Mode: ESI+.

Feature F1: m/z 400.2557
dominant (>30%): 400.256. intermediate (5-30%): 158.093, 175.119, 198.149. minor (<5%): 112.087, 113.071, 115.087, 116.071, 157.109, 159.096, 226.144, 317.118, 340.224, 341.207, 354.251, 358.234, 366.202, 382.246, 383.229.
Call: Likely formula C18H33N5O5 ([M+H]+, ion C18H34N5O5+). Estimated probability 0.97. It comes off at 3.8 min.
Fragment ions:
- 112.087: C5H10N3+
- 113.071: C5H9N2O+
- 115.087: C5H11N2O+
- 116.071: C5H10NO2+
- 158.093: C6H12N3O2+
- 175.119: C6H15N4O2+
- 198.149: C11H20NO2+
- 226.144: C12H20NO3+ (C6H14N4O2 lost)
- 340.224: C17H30N3O4+ (CH4N2O lost)
- 341.207: C17H29N2O5+ (CH5N3 lost)
- 382.246: C18H32N5O4+ (H2O lost)
- 383.229: C18H31N4O5+ (NH3 lost)
- 400.256: precursor

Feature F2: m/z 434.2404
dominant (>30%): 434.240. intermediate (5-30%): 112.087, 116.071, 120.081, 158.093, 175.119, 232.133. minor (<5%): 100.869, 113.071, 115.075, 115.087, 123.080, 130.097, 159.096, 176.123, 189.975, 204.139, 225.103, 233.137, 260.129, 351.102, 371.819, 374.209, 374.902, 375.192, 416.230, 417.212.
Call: Likely formula C21H31N5O5 ([M+H]+, ion C21H32N5O5+). Estimated probability 0.98. It comes off at 4.0 min.
Fragment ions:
- 112.087: C5H10N3+
- 113.071: C5H9N2O+
- 115.087: C5H11N2O+
- 116.071: C5H10NO2+
- 120.081: C8H10N+
- 158.093: C6H12N3O2+
- 175.119: C6H15N4O2+
- 225.103: C14H13N2O+
- 232.133: C14H18NO2+
- 260.129: C15H18NO3+ (C6H14N4O2 lost)
- 374.209: C20H28N3O4+ (CH4N2O lost)
- 375.192: C20H27N2O5+ (CH5N3 lost)
- 416.230: C21H30N5O4+ (H2O lost)
- 417.212: C21H29N4O5+ (NH3 lost)
- 434.240: precursor

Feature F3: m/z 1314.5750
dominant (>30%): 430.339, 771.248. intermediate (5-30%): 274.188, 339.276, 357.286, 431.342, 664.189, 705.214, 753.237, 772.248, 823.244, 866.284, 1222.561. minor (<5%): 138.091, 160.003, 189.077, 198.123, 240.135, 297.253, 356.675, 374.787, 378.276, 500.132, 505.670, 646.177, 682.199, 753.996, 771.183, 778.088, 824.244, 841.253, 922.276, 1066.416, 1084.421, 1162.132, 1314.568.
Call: Not annotated. It comes off at 4.5 min.

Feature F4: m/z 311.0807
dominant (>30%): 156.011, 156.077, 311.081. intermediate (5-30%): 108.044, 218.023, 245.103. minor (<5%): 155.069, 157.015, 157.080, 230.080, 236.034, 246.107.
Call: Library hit: Sulfadimethoxine; C12H14N4O4S; [M+H]+; COc1cc(NS(=O)(=O)c2ccc(N)cc2)nc(OC)n1. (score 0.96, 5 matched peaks). It comes off at 3.8 min.
Fragment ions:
- 108.044: C6H6NO+
- 156.011: C6H6NO2S+ (C6H9N3O2 lost)
- 156.077: C6H10N3O2+ (C6H5NO2S lost)
- 218.023: C6H8N3O4S+ (C6H7N lost)
- 245.103: C12H13N4O2+ (H2O2S lost)
- 311.081: precursor

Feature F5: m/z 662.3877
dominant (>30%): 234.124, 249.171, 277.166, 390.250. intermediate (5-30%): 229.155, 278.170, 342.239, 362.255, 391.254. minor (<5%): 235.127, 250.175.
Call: No confident match or formula. It comes off at 3.9 min.

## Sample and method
Source: Variovorax sp. YR750
Mass spectrometer: Q Exactive
Run details: strain: Variovorax sp. YR750; medium: R2A; material: culture supernatant; extract: methanol-water (1:1); method: C18 reverse phase, positive mode, Q Exactive
Dataset: Populus trees 153 microbial isolates
